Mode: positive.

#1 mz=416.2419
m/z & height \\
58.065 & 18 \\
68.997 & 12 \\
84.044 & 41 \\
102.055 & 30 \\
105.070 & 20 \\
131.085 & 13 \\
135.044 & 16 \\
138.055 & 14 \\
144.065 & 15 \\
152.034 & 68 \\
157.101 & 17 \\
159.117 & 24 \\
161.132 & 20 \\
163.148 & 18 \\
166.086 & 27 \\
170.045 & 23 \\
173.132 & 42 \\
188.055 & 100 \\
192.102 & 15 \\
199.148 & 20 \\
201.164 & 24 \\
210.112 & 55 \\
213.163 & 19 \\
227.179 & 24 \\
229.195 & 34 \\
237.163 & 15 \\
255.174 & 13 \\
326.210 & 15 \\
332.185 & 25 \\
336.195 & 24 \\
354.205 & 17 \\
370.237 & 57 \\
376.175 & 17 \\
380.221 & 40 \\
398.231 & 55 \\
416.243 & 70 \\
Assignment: Ion C24H34NO5+, likely [M+H]+ of C24H33NO5; structure open. RT 304 s.
Peak formulas, by exact mass: 416.243: C24H34NO5+ precursor; 398.231: C24H32NO4+; 380.221: C24H30NO3+; 370.237: C23H32NO3+; 354.205: C22H28NO3+; 336.195: C22H26NO2+; 332.185: C19H26NO4+; 326.210: C21H28NO2+; 255.174: C18H23O+; 237.163: C18H21+; 229.195: C17H25+; 227.179: C17H23+; 213.163: C16H21+; 210.112: C11H16NO3+; 201.164: C15H21+; 199.148: C15H19+; 192.102: C11H14NO2+; 188.055: C7H10NO5+; 173.132: C13H17+; 170.045: C7H8NO4+; 166.086: C9H12NO2+; 163.148: C12H19+; 161.132: C12H17+; 159.117: C12H15+; 157.101: C12H13+; 152.034: C7H6NO3+; 144.065: C6H10NO3+; 138.055: C7H8NO2+; 135.044: C8H7O2+; 131.085: C10H11+; 105.070: C8H9+; 102.055: C4H8NO2+; 84.044: C4H6NO+; 68.997: C3HO2+; 58.065: C3H8N+

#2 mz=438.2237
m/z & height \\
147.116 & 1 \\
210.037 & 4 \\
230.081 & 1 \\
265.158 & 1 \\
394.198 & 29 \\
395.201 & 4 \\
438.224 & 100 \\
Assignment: Ion C24H33NNaO5+, likely [M+Na]+ of C24H33NO5; structure open. RT 303 s.
Peak formulas, by exact mass: 438.224: C24H33NNaO5+ precursor; 394.198: C22H29NNaO4+; 210.037: C7H9NNaO5+; 147.116: C11H15+

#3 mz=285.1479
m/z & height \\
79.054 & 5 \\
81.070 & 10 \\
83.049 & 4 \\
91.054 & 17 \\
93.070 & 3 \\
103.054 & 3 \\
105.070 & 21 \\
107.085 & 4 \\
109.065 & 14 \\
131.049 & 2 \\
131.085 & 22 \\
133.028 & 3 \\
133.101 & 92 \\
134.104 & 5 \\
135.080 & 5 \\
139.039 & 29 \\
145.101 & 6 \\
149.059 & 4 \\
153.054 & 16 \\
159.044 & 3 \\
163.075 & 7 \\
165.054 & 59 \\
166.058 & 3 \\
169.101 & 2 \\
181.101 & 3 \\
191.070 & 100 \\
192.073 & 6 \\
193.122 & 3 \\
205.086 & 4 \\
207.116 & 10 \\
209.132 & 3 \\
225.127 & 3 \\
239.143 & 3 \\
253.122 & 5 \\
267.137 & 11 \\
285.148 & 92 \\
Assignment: Ion formula C18H21O3+; adduct and structure open. RT 310 s.
Peak formulas, by exact mass: 285.148: C18H21O3+ precursor; 267.137: C18H19O2+; 253.122: C17H17O2+; 207.116: C16H15+; 191.070: C11H11O3+; 165.054: C9H9O3+; 163.075: C10H11O2+; 153.054: C8H9O3+; 149.059: C9H9O2+; 145.101: C11H13+; 139.039: C7H7O3+; 135.080: C9H11O+; 133.101: C10H13+; 131.085: C10H11+; 109.065: C7H9O+; 105.070: C8H9+; 91.054: C7H7+; 83.049: C5H7O+; 81.070: C6H9+; 79.054: C6H7+

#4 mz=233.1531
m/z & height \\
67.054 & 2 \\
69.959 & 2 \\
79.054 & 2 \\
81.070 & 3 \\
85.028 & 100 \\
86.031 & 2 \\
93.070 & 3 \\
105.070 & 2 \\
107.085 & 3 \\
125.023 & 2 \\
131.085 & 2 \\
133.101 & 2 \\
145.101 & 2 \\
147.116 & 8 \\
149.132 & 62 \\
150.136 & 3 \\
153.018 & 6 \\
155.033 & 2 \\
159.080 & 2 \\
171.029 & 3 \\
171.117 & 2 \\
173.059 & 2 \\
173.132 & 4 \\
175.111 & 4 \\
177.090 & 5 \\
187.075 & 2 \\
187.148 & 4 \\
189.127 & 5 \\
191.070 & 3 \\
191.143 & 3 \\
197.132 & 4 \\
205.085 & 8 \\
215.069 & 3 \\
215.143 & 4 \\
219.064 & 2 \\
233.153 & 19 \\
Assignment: Ion formula C15H21O2+; adduct and structure open. RT 302 s.
Peak formulas, by exact mass: 233.153: C15H21O2+ precursor; 215.143: C15H19O+; 189.127: C13H17O+; 177.090: C11H13O2+; 173.132: C13H17+; 149.132: C11H17+; 147.116: C11H15+; 85.028: C4H5O2+

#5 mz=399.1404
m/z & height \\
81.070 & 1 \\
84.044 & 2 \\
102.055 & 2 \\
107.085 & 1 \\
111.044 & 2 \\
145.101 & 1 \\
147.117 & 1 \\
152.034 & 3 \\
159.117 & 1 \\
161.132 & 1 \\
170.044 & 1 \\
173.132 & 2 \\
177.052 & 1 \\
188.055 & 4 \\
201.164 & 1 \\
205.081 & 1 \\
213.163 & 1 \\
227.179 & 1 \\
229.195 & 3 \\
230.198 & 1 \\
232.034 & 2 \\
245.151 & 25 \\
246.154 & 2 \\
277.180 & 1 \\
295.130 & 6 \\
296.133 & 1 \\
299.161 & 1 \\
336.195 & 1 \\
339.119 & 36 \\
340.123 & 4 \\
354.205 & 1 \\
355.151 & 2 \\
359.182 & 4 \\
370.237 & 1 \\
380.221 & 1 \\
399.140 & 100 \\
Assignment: Ion C20H24NaO7+, likely [M+Na]+ of C20H24O7; structure open. RT 299 s.
Peak formulas, by exact mass: 399.140: C20H24NaO7+ precursor; 355.151: C19H24NaO5+; 339.119: C18H20NaO5+; 295.130: C17H20NaO3+; 177.052: C8H10NaO3+; 173.132: C13H17+; 111.044: C6H7O2+

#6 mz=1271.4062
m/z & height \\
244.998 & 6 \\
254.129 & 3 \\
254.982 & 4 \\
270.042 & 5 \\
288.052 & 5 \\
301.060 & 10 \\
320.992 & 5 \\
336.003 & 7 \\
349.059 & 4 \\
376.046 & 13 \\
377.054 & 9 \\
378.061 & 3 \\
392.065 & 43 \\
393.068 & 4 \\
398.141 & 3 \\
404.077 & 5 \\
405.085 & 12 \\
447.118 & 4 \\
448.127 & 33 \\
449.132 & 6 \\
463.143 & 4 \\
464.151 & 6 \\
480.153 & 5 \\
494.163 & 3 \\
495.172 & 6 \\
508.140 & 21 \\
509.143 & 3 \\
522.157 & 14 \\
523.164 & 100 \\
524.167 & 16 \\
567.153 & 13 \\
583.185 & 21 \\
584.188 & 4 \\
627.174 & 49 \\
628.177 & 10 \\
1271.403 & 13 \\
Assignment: Unassigned. RT 308 s.

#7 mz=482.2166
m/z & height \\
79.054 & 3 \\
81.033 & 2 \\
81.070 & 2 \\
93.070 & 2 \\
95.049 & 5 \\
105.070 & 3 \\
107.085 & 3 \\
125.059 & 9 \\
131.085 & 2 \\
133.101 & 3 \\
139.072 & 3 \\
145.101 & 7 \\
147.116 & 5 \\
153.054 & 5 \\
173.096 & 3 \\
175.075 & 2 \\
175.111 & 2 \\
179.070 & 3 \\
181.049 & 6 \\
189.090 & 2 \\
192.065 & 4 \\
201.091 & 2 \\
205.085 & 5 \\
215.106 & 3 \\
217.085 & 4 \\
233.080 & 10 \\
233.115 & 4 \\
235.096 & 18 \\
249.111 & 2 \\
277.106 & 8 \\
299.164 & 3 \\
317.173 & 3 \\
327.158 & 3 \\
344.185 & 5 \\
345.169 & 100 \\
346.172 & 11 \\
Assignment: Best formula C27H31NO7 as [M+H]+; not identified further. RT 297 s.
Peak formulas, by exact mass: 345.169: C20H25O5+; 344.185: C20H26NO4+; 277.106: C15H17O5+; 235.096: C13H15O4+; 233.080: C13H13O4+; 217.085: C13H13O3+; 205.085: C12H13O3+; 192.065: C10H10NO3+; 181.049: C9H9O4+; 153.054: C8H9O3+; 147.116: C11H15+; 145.101: C11H13+; 125.059: C7H9O2+; 95.049: C6H7O+

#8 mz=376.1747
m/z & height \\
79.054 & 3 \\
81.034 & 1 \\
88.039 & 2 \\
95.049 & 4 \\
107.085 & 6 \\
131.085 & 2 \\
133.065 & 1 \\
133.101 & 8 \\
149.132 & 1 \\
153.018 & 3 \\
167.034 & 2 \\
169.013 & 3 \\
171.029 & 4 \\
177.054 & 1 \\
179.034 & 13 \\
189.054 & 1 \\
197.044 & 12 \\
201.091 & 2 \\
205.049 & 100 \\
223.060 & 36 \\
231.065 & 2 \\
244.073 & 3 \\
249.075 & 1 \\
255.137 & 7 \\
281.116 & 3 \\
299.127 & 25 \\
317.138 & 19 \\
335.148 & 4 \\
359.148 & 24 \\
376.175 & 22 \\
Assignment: Ion formula C20H26NO6+; adduct and structure open. RT 308 s.
Peak formulas, by exact mass: 376.175: C20H26NO6+ precursor; 359.148: C20H23O6+; 317.138: C18H21O5+; 299.127: C18H19O4+; 255.137: C17H19O2+; 223.060: C11H11O5+; 205.049: C11H9O4+; 197.044: C9H9O5+; 179.034: C9H7O4+; 133.101: C10H13+; 107.085: C8H11+; 95.049: C6H7O+

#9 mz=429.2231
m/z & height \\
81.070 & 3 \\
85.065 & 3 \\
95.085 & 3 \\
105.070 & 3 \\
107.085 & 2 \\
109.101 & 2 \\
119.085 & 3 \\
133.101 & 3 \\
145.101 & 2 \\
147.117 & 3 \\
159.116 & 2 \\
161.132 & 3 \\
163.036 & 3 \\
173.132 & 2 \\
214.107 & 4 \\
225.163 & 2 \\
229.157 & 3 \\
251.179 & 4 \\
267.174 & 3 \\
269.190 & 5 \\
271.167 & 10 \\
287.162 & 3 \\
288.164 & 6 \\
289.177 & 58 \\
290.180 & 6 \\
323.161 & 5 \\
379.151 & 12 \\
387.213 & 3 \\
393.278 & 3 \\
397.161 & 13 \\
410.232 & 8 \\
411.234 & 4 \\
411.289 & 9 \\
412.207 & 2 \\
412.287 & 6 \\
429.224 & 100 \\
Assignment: Ion C23H34NaO6+, likely [M+Na]+ of C23H34O6; structure open. RT 309 s.
Peak formulas, by exact mass: 429.224: C23H34NaO6+ precursor; 387.213: C21H32NaO5+; 323.161: C19H24NaO3+; 289.177: C16H26NaO3+; 287.162: C16H24NaO3+; 271.167: C16H24NaO2+; 269.190: C19H25O+; 267.174: C19H23O+; 251.179: C19H23+; 229.157: C14H22NaO+; 163.036: C7H8NaO3+; 161.132: C12H17+; 159.116: C12H15+; 147.117: C11H15+; 145.101: C11H13+; 133.101: C10H13+; 119.085: C9H11+; 107.085: C8H11+; 105.070: C8H9+; 95.085: C7H11+; 85.065: C5H9O+; 81.070: C6H9+

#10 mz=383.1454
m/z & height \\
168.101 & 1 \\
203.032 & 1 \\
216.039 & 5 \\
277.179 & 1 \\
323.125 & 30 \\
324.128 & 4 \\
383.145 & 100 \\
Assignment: Ion C20H24NaO6+, likely [M+Na]+ of C20H24O6; structure open. RT 294 s.
Peak formulas, by exact mass: 383.145: C20H24NaO6+ precursor; 323.125: C18H20NaO4+; 216.039: C10H9NaO4+•

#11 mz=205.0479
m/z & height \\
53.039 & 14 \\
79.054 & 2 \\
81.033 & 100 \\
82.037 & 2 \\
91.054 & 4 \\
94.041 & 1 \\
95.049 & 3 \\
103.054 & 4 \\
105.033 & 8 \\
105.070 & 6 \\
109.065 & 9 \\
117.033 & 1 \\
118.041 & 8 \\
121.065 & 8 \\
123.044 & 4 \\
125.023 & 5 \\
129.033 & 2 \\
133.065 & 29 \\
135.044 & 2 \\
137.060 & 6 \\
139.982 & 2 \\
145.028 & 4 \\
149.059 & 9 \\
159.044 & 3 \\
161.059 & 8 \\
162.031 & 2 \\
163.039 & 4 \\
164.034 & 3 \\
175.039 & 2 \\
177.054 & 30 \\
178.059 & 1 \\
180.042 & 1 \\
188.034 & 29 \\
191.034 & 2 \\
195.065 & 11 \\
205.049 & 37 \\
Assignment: Ion formula C11H9O4+; adduct and structure open. RT 307 s.
Peak formulas, by exact mass: 205.049: C11H9O4+ precursor; 177.054: C10H9O3+; 161.059: C10H9O2+; 149.059: C9H9O2+; 133.065: C9H9O+; 125.023: C6H5O3+; 121.065: C8H9O+; 105.070: C8H9+; 105.033: C7H5O+; 103.054: C8H7+; 81.033: C5H5O+; 53.039: C4H5+

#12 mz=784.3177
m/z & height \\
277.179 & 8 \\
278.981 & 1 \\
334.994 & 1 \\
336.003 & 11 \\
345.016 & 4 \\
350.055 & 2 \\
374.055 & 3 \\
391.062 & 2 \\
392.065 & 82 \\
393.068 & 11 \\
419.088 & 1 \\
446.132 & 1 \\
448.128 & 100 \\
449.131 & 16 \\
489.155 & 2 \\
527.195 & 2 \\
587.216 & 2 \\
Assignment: No confident match or formula. RT 301 s.

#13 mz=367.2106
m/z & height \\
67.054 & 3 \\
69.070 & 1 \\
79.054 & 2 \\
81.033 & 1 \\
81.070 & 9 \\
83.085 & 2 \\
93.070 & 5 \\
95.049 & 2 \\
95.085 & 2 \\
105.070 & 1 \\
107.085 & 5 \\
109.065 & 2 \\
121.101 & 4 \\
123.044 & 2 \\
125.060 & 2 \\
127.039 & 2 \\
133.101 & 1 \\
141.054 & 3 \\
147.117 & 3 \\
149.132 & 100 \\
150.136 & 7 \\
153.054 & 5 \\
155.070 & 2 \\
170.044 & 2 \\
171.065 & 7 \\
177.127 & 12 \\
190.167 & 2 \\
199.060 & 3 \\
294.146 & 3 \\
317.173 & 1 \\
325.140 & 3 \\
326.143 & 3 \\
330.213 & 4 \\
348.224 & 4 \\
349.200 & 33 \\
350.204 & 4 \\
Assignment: Ion formula C20H31O6+; adduct and structure open. RT 310 s.
Peak formulas, by exact mass: 349.200: C20H29O5+; 177.127: C12H17O+; 171.065: C8H11O4+; 153.054: C8H9O3+; 149.132: C11H17+; 107.085: C8H11+; 93.070: C7H9+; 81.070: C6H9+

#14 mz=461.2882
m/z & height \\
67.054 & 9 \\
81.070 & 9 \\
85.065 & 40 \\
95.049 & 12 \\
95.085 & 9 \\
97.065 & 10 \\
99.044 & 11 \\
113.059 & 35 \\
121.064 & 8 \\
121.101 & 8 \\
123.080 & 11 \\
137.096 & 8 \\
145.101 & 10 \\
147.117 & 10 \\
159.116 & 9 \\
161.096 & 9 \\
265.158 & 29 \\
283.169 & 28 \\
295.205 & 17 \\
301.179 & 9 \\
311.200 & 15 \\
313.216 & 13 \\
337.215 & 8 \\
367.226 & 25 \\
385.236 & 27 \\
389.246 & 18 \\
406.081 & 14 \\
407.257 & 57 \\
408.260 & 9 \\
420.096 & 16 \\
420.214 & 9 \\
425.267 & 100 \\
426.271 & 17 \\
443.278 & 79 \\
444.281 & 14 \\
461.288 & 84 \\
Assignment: Ion formula C27H41O6+; adduct and structure open. RT 300 s.
Peak formulas, by exact mass: 461.288: C27H41O6+ precursor; 443.278: C27H39O5+; 425.267: C27H37O4+; 407.257: C27H35O3+; 389.246: C27H33O2+; 385.236: C24H33O4+; 367.226: C24H31O3+; 313.216: C21H29O2+; 311.200: C21H27O2+; 301.179: C19H25O3+; 295.205: C21H27O+; 283.169: C19H23O2+; 161.096: C11H13O+; 159.116: C12H15+; 147.117: C11H15+; 145.101: C11H13+; 137.096: C9H13O+; 123.080: C8H11O+; 121.101: C9H13+; 121.064: C8H9O+; 113.059: C6H9O2+; 99.044: C5H7O2+; 97.065: C6H9O+; 95.085: C7H11+; 95.049: C6H7O+; 85.065: C5H9O+; 81.070: C6H9+; 67.054: C5H7+

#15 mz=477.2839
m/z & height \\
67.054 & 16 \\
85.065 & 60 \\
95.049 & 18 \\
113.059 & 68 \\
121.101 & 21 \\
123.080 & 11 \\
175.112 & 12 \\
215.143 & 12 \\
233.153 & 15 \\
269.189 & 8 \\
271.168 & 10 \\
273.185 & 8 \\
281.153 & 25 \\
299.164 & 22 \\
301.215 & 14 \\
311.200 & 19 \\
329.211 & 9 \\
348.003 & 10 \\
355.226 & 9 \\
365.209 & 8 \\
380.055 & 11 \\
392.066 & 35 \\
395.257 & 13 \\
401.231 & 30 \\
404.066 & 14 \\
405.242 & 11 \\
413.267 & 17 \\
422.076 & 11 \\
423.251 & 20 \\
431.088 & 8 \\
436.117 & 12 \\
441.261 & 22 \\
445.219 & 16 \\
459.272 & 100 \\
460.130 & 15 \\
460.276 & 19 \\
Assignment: Ion C27H41O7+, likely [M+H]+ of C27H40O7; structure open. RT 300 s.
Peak formulas, by exact mass: 459.272: C27H39O6+; 423.251: C27H35O4+; 413.267: C26H37O4+; 405.242: C27H33O3+; 401.231: C24H33O5+; 395.257: C26H35O3+; 365.209: C24H29O3+; 355.226: C23H31O3+; 329.211: C21H29O3+; 311.200: C21H27O2+; 301.215: C20H29O2+; 299.164: C19H23O3+; 273.185: C18H25O2+; 271.168: C18H23O2+; 269.189: C19H25O+; 233.153: C15H21O2+; 215.143: C15H19O+; 175.112: C12H15O+; 123.080: C8H11O+; 121.101: C9H13+; 113.059: C6H9O2+; 95.049: C6H7O+; 85.065: C5H9O+; 67.054: C5H7+

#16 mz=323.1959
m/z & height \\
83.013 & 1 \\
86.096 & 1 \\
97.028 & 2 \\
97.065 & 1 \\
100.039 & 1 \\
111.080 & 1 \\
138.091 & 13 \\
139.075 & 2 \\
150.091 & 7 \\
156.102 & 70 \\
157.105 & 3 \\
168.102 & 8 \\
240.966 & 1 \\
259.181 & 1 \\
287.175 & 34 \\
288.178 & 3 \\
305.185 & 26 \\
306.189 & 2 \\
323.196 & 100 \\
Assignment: Ion formula probably C17H27N2O4+. RT 299 s.
Peak formulas, by exact mass: 323.196: C17H27N2O4+ precursor; 305.185: C17H25N2O3+; 287.175: C17H23N2O2+; 168.102: C9H14NO2+; 156.102: C8H14NO2+; 150.091: C9H12NO+; 138.091: C8H12NO+

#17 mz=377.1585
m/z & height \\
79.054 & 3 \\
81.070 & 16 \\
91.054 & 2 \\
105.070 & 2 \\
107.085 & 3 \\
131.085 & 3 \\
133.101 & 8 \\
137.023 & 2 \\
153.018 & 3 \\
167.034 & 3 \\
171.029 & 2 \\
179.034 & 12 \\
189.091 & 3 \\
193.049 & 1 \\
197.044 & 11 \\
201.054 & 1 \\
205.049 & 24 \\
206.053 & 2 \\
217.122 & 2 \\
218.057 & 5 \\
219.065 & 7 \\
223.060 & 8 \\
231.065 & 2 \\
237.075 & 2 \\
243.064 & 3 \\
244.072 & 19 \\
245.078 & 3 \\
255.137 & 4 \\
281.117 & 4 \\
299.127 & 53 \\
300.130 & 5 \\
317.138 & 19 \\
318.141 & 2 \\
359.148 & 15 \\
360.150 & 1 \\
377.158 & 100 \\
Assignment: Ion formula C20H25O7+; adduct and structure open. RT 299 s.
Peak formulas, by exact mass: 377.158: C20H25O7+ precursor; 359.148: C20H23O6+; 317.138: C18H21O5+; 299.127: C18H19O4+; 281.117: C18H17O3+; 255.137: C17H19O2+; 244.072: C14H12O4+•; 243.064: C14H11O4+; 231.065: C13H11O4+; 223.060: C11H11O5+; 219.065: C12H11O4+; 218.057: C12H10O4+•; 217.122: C14H17O2+; 205.049: C11H9O4+; 197.044: C9H9O5+; 189.091: C12H13O2+; 179.034: C9H7O4+; 171.029: C7H7O5+; 167.034: C8H7O4+; 153.018: C7H5O4+; 133.101: C10H13+; 131.085: C10H11+; 107.085: C8H11+; 105.070: C8H9+; 81.070: C6H9+; 79.054: C6H7+

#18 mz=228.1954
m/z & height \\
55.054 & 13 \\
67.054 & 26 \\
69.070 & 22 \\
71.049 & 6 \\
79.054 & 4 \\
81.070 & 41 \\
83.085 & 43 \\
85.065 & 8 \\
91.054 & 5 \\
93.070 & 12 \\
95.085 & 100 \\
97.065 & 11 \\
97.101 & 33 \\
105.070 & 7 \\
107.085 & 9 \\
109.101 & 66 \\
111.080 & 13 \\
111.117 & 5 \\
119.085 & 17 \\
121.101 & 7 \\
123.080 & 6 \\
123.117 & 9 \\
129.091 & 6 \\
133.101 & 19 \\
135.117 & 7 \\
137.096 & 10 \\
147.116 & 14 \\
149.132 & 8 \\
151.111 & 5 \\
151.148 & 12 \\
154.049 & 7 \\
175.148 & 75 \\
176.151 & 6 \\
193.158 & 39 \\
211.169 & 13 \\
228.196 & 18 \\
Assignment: Ion formula C13H26NO2+; adduct and structure open. RT 295 s.
Peak formulas, by exact mass: 228.196: C13H26NO2+ precursor; 211.169: C13H23O2+; 193.158: C13H21O+; 175.148: C13H19+; 151.148: C11H19+; 151.111: C10H15O+; 149.132: C11H17+; 147.116: C11H15+; 135.117: C10H15+; 133.101: C10H13+; 129.091: C7H13O2+; 123.117: C9H15+; 123.080: C8H11O+; 121.101: C9H13+; 119.085: C9H11+; 111.117: C8H15+; 111.080: C7H11O+; 109.101: C8H13+; 107.085: C8H11+; 105.070: C8H9+; 97.101: C7H13+; 97.065: C6H9O+; 95.085: C7H11+; 93.070: C7H9+; 91.054: C7H7+; 85.065: C5H9O+; 83.085: C6H11+; 81.070: C6H9+; 79.054: C6H7+; 71.049: C4H7O+; 69.070: C5H9+; 67.054: C5H7+; 55.054: C4H7+

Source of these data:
Organism or sample type: Alternaria
Acquired on: Q Exactive
Sample: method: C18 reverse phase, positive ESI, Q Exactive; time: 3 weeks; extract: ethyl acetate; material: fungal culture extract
Data set: Chemical and Genetic Fungal Diversity
Tags: LCMS, ALTERNARIA
